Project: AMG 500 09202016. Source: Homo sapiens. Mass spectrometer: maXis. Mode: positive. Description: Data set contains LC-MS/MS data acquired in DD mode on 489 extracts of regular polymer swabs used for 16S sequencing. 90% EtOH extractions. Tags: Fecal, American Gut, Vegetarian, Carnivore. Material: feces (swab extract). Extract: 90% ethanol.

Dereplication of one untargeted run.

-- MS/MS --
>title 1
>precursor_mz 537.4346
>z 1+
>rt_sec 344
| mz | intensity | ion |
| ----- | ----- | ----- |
| 85.0999 | 11 | C6H13+ |
| 87.0431 | 2 |  |
| 89.0583 | 100 |  |
| 90.0635 | 3 |  |
| 97.1003 | 3 |  |
| 99.1162 | 5 | C7H15+ |
| 107.0693 | 12 | C4H11O3+ |
| 111.1161 | 4 | C8H15+ |
| 113.1290 | 3 |  |
| 117.0901 | 4 | C6H13O2+ |
| 127.1478 | 5 | C9H19+ |
| 133.0842 | 73 |  |
| 134.0874 | 5 |  |
| 135.1003 | 4 |  |
| 141.1619 | 4 | C10H21+ |
| 155.1786 | 4 | C11H23+ |
| 177.1101 | 35 |  |
| 195.1192 | 4 |  |
| 211.2374 | 8 |  |
| 221.1351 | 5 | C10H21O5+ |
| 239.1522 | 4 |  |
| 255.2642 | 3 |  |
| 283.1672 | 4 |  |
| 299.2969 | 5 |  |
| 327.1987 | 15 | C14H31O8+ |
| 343.3166 | 4 | C21H43O3+ |
| 535.3219 | 7 |  |
| 537.4346 | 13 | precursor |
Interpretation: Ion C29H61O8+, likely [M+H]+ of C29H60O8; structure open. Class: Organooxygen compounds.
Structure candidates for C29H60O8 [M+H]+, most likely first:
  CCCCCCCCCCCCCCCOCCOCCOCCOCCOCCOCCOCCO 0.37
  CC(C)CCCC(C)CCCC(C)CCOCCOCCOCCOCCOCCOCCOCCO 0.03
  none of these 0.60

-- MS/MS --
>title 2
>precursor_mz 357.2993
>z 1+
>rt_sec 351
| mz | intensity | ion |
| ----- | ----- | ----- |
| 79.0540 | 7 | C6H7+ |
| 81.0680 | 13 |  |
| 83.0845 | 8 | C6H11+ |
| 95.0852 | 29 | C7H11+ |
| 97.0990 | 16 |  |
| 107.0839 | 10 | C8H11+ |
| 109.0998 | 21 | C8H13+ |
| 121.1004 | 19 | C9H13+ |
| 122.1049 | 6 |  |
| 125.0938 | 6 |  |
| 126.0923 | 7 |  |
| 135.1176 | 29 |  |
| 139.1104 | 8 | C9H15O+ |
| 149.1310 | 15 | C11H17+ |
| 163.1461 | 16 | C12H19+ |
| 177.1594 | 9 |  |
| 240.2354 | 6 |  |
| 247.2410 | 37 | C18H31+ |
| 248.2415 | 16 |  |
| 265.2515 | 100 | C18H33O+ (loss of C3H8O3) |
| 266.2477 | 9 |  |
| 283.2614 | 10 | C18H35O2+ (loss of C3H6O2) |
| 296.2937 | 8 |  |
| 314.3045 | 5 |  |
| 338.3357 | 8 |  |
| 339.2874 | 53 | C21H39O3+ (loss of H2O) |
| 340.3195 | 9 |  |
| 357.2960 | 5 | precursor |
Interpretation: Tentative: MG 18:1 (C21H40O4, [M+H]+). Double-bond position and branching are not determined. Compound class: monoacylglycerol.

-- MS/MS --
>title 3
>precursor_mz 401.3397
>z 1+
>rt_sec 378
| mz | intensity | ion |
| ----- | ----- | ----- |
| 109.0644 | 3 |  |
| 111.1163 | 3 |  |
| 121.0649 | 4 |  |
| 125.1317 | 3 |  |
| 137.0582 | 100 | C8H9O2+ |
| 138.0626 | 8 |  |
| 151.0755 | 3 |  |
| 163.0741 | 9 | C10H11O2+ |
| 164.0761 | 3 |  |
| 177.0895 | 31 | C11H13O2+ |
| 191.1053 | 13 | C12H15O2+ |
| 401.3396 | 2 | precursor |
Interpretation: Ion formula C27H45O2+; adduct and structure open. Class: Prenol lipids.
Structure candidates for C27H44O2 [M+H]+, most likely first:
  CC(=CCCC1(C)CCc2cc(O)cc(C)c2O1)CCCC(C)CCCC(C)C 0.30
  none of these 0.70

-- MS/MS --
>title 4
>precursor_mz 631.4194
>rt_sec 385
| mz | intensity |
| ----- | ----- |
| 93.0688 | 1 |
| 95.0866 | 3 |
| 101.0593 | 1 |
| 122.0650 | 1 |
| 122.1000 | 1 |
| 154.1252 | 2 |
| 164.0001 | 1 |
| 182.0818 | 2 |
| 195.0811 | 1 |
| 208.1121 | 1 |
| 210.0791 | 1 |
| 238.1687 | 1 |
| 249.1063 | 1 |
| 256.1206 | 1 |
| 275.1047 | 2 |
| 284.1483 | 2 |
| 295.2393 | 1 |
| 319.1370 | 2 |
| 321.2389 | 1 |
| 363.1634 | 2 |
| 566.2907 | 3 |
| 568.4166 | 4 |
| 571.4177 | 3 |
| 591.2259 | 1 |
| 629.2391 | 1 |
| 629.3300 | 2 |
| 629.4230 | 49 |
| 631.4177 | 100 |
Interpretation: Not annotated.

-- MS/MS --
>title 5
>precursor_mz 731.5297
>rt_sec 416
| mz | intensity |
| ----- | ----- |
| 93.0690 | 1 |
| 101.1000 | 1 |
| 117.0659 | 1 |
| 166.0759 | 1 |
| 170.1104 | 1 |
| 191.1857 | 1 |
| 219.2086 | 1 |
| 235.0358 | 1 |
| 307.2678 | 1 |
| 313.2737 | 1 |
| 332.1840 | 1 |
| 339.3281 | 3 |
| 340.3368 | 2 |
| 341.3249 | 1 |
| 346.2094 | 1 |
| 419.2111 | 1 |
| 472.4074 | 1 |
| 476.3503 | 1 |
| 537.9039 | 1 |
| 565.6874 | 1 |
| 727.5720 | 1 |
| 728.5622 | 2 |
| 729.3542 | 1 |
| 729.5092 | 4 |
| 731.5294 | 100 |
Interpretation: Unknown.

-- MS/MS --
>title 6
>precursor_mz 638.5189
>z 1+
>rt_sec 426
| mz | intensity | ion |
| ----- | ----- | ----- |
| 89.0609 | 3 |  |
| 108.0857 | 4 |  |
| 115.0759 | 3 |  |
| 177.1123 | 4 |  |
| 223.1378 | 3 |  |
| 269.1533 | 4 |  |
| 339.3250 | 100 | C22H43O2+ |
| 340.3273 | 26 |  |
| 341.3385 | 2 |  |
| 353.2055 | 3 |  |
| 465.3256 | 3 |  |
| 577.4550 | 12 |  |
| 621.4933 | 8 |  |
| 622.5054 | 4 |  |
| 638.5095 | 7 | precursor |
Interpretation: Ion C34H72NO9+, likely [M+NH4]+ of C34H68O9; structure open.
Structure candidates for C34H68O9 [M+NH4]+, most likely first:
  CCCCCCCCCCCCCCCCCCCC(=O)OCCOCCOCCOCCOCCOCCOCCO (in silico) 0.18
  CCCCCCCCC=CCCCCCCCCOCCOCCOCCOCCOCCOCCOCCOCCO 0.07
  none of these 0.75

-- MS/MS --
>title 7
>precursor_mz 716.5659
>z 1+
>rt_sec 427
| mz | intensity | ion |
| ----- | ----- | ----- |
| 107.0842 | 2 |  |
| 121.1004 | 4 |  |
| 252.2659 | 14 | C17H34N+ |
| 253.2694 | 5 |  |
| 264.2668 | 100 | C18H34N+ |
| 265.2703 | 22 |  |
| 266.2763 | 3 |  |
| 272.2485 | 3 |  |
| 282.2763 | 12 | C18H36NO+ |
| 304.2615 | 7 | C20H34NO+ |
| 305.2600 | 3 |  |
| 306.2738 | 11 |  |
| 307.2755 | 2 |  |
| 313.2675 | 4 |  |
| 506.4930 | 4 |  |
| 507.4960 | 3 |  |
| 518.4927 | 27 | C34H64NO2+ |
| 519.4943 | 10 |  |
| 520.4976 | 4 |  |
| 521.5079 | 3 |  |
| 536.5040 | 38 |  |
| 537.5027 | 19 | C38H65O+ |
| 541.4273 | 3 |  |
| 552.4883 | 3 |  |
| 554.5138 | 2 |  |
| 698.5571 | 27 |  |
| 699.5608 | 10 |  |
| 700.5607 | 3 |  |
Interpretation: Ion C40H78NO9+, likely [M+H]+ of C40H77NO9; structure open. Class: Sphingolipids.

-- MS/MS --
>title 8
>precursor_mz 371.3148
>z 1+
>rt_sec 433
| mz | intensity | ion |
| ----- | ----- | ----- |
| 83.0486 | 5 |  |
| 101.0590 | 28 | C5H9O2+ |
| 111.0430 | 20 | C6H7O2+ |
| 113.1311 | 4 |  |
| 129.0534 | 100 | C6H9O3+ |
| 130.0559 | 7 |  |
| 147.0639 | 79 | C6H11O4+ |
| 148.0681 | 5 |  |
| 241.1787 | 4 | C14H25O3+ |
| 259.1911 | 2 |  |
Interpretation: [M+H]+ of Di(2-ethylhexyl) adipate (C22H42O4); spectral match. CCCCC(CC)COC(=O)CCCCC(=O)OCC(CC)CCCC. Belongs to Fatty Acyls.

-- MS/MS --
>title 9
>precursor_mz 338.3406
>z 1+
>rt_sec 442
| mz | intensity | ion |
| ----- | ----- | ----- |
| 81.0695 | 5 | C6H9+ |
| 83.0843 | 12 | C6H11+ |
| 95.0844 | 5 | C7H11+ |
| 97.0645 | 3 | C6H9O+ |
| 97.0996 | 9 | C7H13+ |
| 100.0740 | 4 | C5H10NO+ |
| 107.0835 | 3 |  |
| 109.1004 | 4 | C8H13+ |
| 111.0796 | 5 | C7H11O+ |
| 111.1151 | 4 | C8H15+ |
| 114.0900 | 4 | C6H12NO+ |
| 123.1152 | 4 | C9H15+ |
| 128.1053 | 5 | C7H14NO+ |
| 135.1161 | 5 | C10H15+ |
| 142.1210 | 3 | C8H16NO+ |
| 149.1316 | 5 | C11H17+ |
| 153.1276 | 3 |  |
| 156.1361 | 4 | C9H18NO+ |
| 184.1667 | 3 |  |
| 198.1830 | 4 | C12H24NO+ |
| 212.2019 | 3 |  |
| 240.2319 | 3 | C15H30NO+ (loss of C7H14) |
| 268.2599 | 3 |  |
| 282.2759 | 4 | C18H36NO+ (loss of C4H8) |
| 303.3031 | 13 | C22H39+ (loss of H2O + NH3) |
| 321.3146 | 26 | C22H41O+ (loss of NH3) |
| 322.3177 | 8 |  |
| 338.3405 | 100 | precursor |
Interpretation: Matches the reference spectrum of FA 22:1 amide: C22H43NO, ion [M+H]+. (fatty acid amide)

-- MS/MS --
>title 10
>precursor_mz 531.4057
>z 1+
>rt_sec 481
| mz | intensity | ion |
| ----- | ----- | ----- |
| 77.0043 | 8 | C2H5OS+ |
| 81.0696 | 2 |  |
| 83.0866 | 5 |  |
| 85.1008 | 13 | C6H13+ |
| 97.1008 | 11 | C7H13+ |
| 99.1155 | 7 | C7H15+ |
| 104.9992 | 100 | C3H5O2S+ |
| 106.0028 | 6 |  |
| 106.9948 | 3 |  |
| 111.1146 | 13 |  |
| 113.1311 | 13 | C8H17+ |
| 123.0096 | 33 | C3H7O3S+ |
| 127.1498 | 2 |  |
| 159.0057 | 3 |  |
| 167.1761 | 4 |  |
| 169.1929 | 9 | C12H25+ |
| 177.0212 | 3 | C6H9O4S+ |
| 241.2144 | 7 | C15H29O2+ |
| 273.1859 | 9 | C15H29O2S+ |
| 274.1902 | 2 |  |
| 291.1964 | 18 | C15H31O3S+ |
| 292.1971 | 3 |  |
| 345.2088 | 49 | C18H33O4S+ |
| 346.2151 | 7 |  |
| 347.2073 | 2 |  |
| 363.2213 | 7 |  |
| 531.4069 | 20 | precursor |
Interpretation: Level 2: C30H58O5S | [M+H]+ | CCCCCCCCCCCCOC(=O)CCSCCC(=O)OCCCCCCC(O)CCCCC The spectrum does not place double bonds or branches. Belongs to Organic acids and derivatives / Carboxylic acids and derivatives.

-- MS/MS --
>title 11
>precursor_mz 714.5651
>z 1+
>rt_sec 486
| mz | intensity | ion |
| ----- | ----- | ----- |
| 107.0862 | 3 |  |
| 119.0842 | 2 |  |
| 121.1003 | 2 |  |
| 131.0825 | 3 |  |
| 133.0998 | 5 | C10H13+ |
| 135.1164 | 5 | C10H15+ |
| 145.0997 | 4 | C11H13+ |
| 147.1138 | 6 |  |
| 149.1311 | 2 |  |
| 158.0800 | 5 | C7H12NO3+ |
| 159.1166 | 3 |  |
| 161.1302 | 3 |  |
| 163.1101 | 3 |  |
| 175.1117 | 3 |  |
| 175.1480 | 4 | C13H19+ |
| 177.1245 | 2 |  |
| 187.1449 | 3 |  |
| 201.1623 | 11 | C15H21+ |
| 215.1780 | 7 | C16H23+ |
| 252.1555 | 3 |  |
| 264.1597 | 2 |  |
| 306.2771 | 10 | C20H36NO+ |
| 308.2943 | 6 | C20H38NO+ |
| 321.2563 | 5 | C24H33+ |
| 339.2678 | 13 | C24H35O+ |
| 414.2985 | 100 | C26H40NO3+ |
| 415.3029 | 26 |  |
| 416.3026 | 4 |  |
Interpretation: Ion C44H76NO6+, likely [M+H]+ of C44H75NO6; structure open. Class: Steroids and steroid derivatives.
Structure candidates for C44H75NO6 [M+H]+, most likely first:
  CCCCCCCCC=CCCCCCCCC(=O)OC1CCC2(C)C(CCC3C2CC(O)C2(C)C(C(C)CCC(=O)NCC(=O)O)CCC32)C1 (in silico) 0.10
  CCCCCCCCC=CCCCCCCCC(=O)OC1CC2C(CCC3CC(O)CCC32C)C2CCC(C(C)CCC(=O)NCC(=O)O)C12C (in silico) 0.03
  none of these 0.87

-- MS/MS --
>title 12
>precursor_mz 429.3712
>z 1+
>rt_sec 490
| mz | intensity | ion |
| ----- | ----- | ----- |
| 81.0688 | 3 | C6H9+ |
| 85.0996 | 2 |  |
| 97.0983 | 2 |  |
| 128.0592 | 4 |  |
| 135.1181 | 2 |  |
| 137.0949 | 3 | C9H13O+ |
| 149.0948 | 6 | C10H13O+ |
| 151.0727 | 3 |  |
| 163.1111 | 12 | C11H15O+ |
| 165.0896 | 64 | C10H13O2+ |
| 166.0939 | 4 |  |
| 167.0697 | 3 |  |
| 175.1087 | 4 |  |
| 177.0893 | 10 | C11H13O2+ |
| 189.1251 | 3 | C13H17O+ |
| 191.1053 | 11 | C12H15O2+ |
| 205.1215 | 5 | C13H17O2+ |
| 219.1375 | 6 | C14H19O2+ |
| 233.1527 | 5 | C15H21O2+ |
| 275.1996 | 4 | C18H27O2+ |
| 289.2097 | 4 |  |
| 303.2344 | 3 |  |
| 317.2438 | 2 |  |
| 401.3387 | 2 |  |
| 411.3591 | 2 |  |
| 427.3061 | 2 |  |
| 427.3948 | 2 |  |
| 429.3708 | 100 | precursor |
Interpretation: Ion formula C29H49O2+; adduct and structure open. Class: Prenol lipids.

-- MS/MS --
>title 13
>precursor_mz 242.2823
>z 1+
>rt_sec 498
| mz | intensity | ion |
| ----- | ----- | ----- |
| 85.1000 | 19 | C6H13+ |
| 100.1246 | 5 |  |
| 107.0781 | 5 |  |
| 184.0781 | 6 |  |
| 225.1451 | 8 |  |
| 242.2813 | 100 | precursor |
Interpretation: Ion formula C16H36N+; adduct and structure open. Class: Organonitrogen compounds.

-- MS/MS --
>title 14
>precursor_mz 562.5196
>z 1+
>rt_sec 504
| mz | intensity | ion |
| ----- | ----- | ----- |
| 252.2671 | 8 | C17H34N+ |
| 262.2517 | 6 | C18H32N+ |
| 264.2673 | 100 | C18H34N+ |
| 265.2706 | 15 |  |
| 280.2617 | 2 |  |
| 282.2793 | 16 |  |
| 283.2797 | 2 |  |
| 514.4994 | 4 |  |
| 526.4965 | 9 | C36H64NO+ (loss of 2 H2O) |
| 527.5005 | 3 |  |
| 544.5082 | 47 | C36H66NO2+ (loss of H2O) |
| 545.5111 | 14 |  |
| 546.5140 | 2 |  |
Interpretation: Lipid: Cer 18:1;O2/18:2 (C36H67NO3, [M+H]+).

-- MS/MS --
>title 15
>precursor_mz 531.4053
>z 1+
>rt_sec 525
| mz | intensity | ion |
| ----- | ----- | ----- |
| 77.0026 | 8 |  |
| 85.0995 | 9 | C6H13+ |
| 95.0846 | 9 | C7H11+ |
| 97.0995 | 10 | C7H13+ |
| 99.1155 | 20 | C7H15+ |
| 104.9999 | 100 | C3H5O2S+ |
| 105.0620 | 4 |  |
| 111.1148 | 12 |  |
| 113.1318 | 5 | C8H17+ |
| 119.0183 | 4 |  |
| 123.0115 | 31 |  |
| 133.9279 | 5 |  |
| 166.0918 | 6 |  |
| 179.1777 | 4 | C13H23+ |
| 241.2103 | 6 |  |
| 246.1507 | 11 |  |
| 258.2851 | 5 |  |
| 267.1158 | 4 |  |
| 273.1861 | 17 | C15H29O2S+ |
| 291.1954 | 9 | C15H31O3S+ |
| 292.2064 | 6 |  |
| 345.2109 | 50 |  |
| 347.2206 | 4 | C18H35O4S+ |
| 363.2208 | 7 |  |
| 374.2110 | 6 |  |
| 379.8527 | 5 |  |
| 528.4033 | 7 |  |
| 531.4014 | 25 | precursor |
Interpretation: CCCCCCCCCCCCOC(=O)CCSCCC(=O)OCCCCCCC(O)CCCCC or a close isomer (C30H58O5S, [M+H]+). Class: Carboxylic acids and derivatives.
Structure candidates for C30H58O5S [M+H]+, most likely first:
  Didodecyl 3,3'-sulphinylbispropionate, CCCCCCCCCCCCOC(=O)CC[S+]([O-])CCC(=O)OCCCCCCCCCCCC 0.21
  CCCCCCCCCCCCOC(=O)CCSCCC(=O)OCCCCCCC(O)CCCCC 0.12
  none of these 0.67

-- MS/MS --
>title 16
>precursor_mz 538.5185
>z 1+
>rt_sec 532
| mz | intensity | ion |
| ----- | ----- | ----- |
| 252.2674 | 8 | C17H34N+ |
| 264.2675 | 100 | C18H34N+ |
| 265.2705 | 18 |  |
| 282.2777 | 14 | C18H36NO+ |
| 283.2817 | 2 |  |
| 490.4966 | 4 |  |
| 502.4982 | 7 |  |
| 503.5009 | 2 |  |
| 520.5085 | 37 | C34H66NO2+ (loss of H2O) |
| 521.5124 | 11 |  |
Interpretation: Cer 18:1;O2/16:0, C34H67NO3, [M+H]+; ceramide by its class-specific fragments.

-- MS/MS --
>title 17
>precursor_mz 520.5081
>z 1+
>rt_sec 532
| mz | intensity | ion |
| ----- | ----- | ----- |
| 82.0642 | 3 |  |
| 236.2364 | 4 |  |
| 252.2667 | 9 | C17H34N+ |
| 256.2620 | 3 |  |
| 264.2676 | 100 | C18H34N+ |
| 265.2699 | 19 |  |
| 282.2774 | 12 | C18H36NO+ |
| 283.2821 | 2 |  |
| 490.4984 | 3 |  |
| 502.4967 | 3 |  |
| 520.5094 | 22 | precursor |
Interpretation: Ion formula C34H66NO2+; adduct and structure open. Class: Sphingolipids.

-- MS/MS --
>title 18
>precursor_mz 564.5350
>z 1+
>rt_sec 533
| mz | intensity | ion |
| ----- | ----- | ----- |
| 252.2669 | 7 | C17H34N+ |
| 264.2677 | 100 | C18H34N+ |
| 265.2705 | 18 |  |
| 282.2782 | 12 | C18H36NO+ |
| 283.2814 | 3 |  |
| 516.5107 | 2 |  |
| 528.5155 | 9 |  |
| 529.5164 | 3 |  |
| 546.5247 | 37 |  |
| 547.5291 | 11 |  |
| 548.5353 | 2 |  |
Interpretation: [M+H]+ of Cer 18:1;O2/18:1, C36H69NO3 (rule-based lipid annotation).

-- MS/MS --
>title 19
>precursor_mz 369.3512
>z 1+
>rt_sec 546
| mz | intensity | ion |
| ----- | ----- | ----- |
| 79.0527 | 5 | C6H7+ |
| 81.0688 | 12 | C6H9+ |
| 83.0849 | 8 | C6H11+ |
| 93.0697 | 5 | C7H9+ |
| 95.0847 | 14 | C7H11+ |
| 105.0689 | 6 | C8H9+ |
| 107.0849 | 5 | C8H11+ |
| 109.1002 | 11 | C8H13+ |
| 111.1149 | 7 | C8H15+ |
| 119.0831 | 9 |  |
| 121.1008 | 15 | C9H13+ |
| 123.1161 | 8 | C9H15+ |
| 133.0992 | 9 | C10H13+ |
| 135.1163 | 21 | C10H15+ |
| 137.1312 | 5 | C10H17+ |
| 147.1155 | 34 | C11H15+ |
| 149.1313 | 8 | C11H17+ |
| 161.1305 | 32 | C12H17+ |
| 175.1472 | 16 | C13H19+ |
| 187.1464 | 4 | C14H19+ |
| 189.1620 | 6 | C14H21+ |
| 215.1779 | 5 | C16H23+ |
| 229.1957 | 6 |  |
| 243.2099 | 7 | C18H27+ |
| 257.2282 | 4 |  |
| 259.2406 | 5 | C19H31+ |
| 287.2729 | 4 | C21H35+ (loss of C6H10) |
| 369.3508 | 100 | precursor |
Interpretation: Ion formula C27H45+; adduct and structure open. Class: Steroids and steroid derivatives.

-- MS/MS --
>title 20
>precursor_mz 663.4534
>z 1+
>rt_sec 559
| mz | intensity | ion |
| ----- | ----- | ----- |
| 147.1161 | 11 |  |
| 175.0167 | 2 |  |
| 215.0241 | 2 |  |
| 251.0458 | 29 |  |
| 252.0497 | 4 |  |
| 307.1058 | 5 |  |
| 327.0757 | 49 |  |
| 328.0797 | 8 |  |
| 363.1710 | 3 |  |
| 383.1386 | 36 | C22H24O4P+ |
| 384.1419 | 11 |  |
| 439.2016 | 72 | C26H32O4P+ |
| 440.2067 | 15 |  |
| 495.2643 | 70 | C30H40O4P+ |
| 496.2697 | 28 |  |
| 497.2722 | 2 |  |
| 551.3303 | 27 |  |
| 552.3306 | 9 |  |
| 607.3895 | 98 | C38H56O4P+ (loss of C4H8) |
| 608.3937 | 26 |  |
| 609.4000 | 6 |  |
| 660.4755 | 2 |  |
| 663.4529 | 100 | precursor |
Interpretation: Neutral formula C42H63O4P ([M+H]+); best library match Tris(2,4-di-tert-butylphenyl)phosphate, SMILES c1(C(C)(C)C)ccc(OP(=O)(Oc2ccc(C(C)(C)C)cc2C(C)(C)C)Oc2ccc(C(C)(C)C)cc2C(C)(C)C)c(C(C)(C)C)c1. Class: Organic phosphoric acids and derivatives.
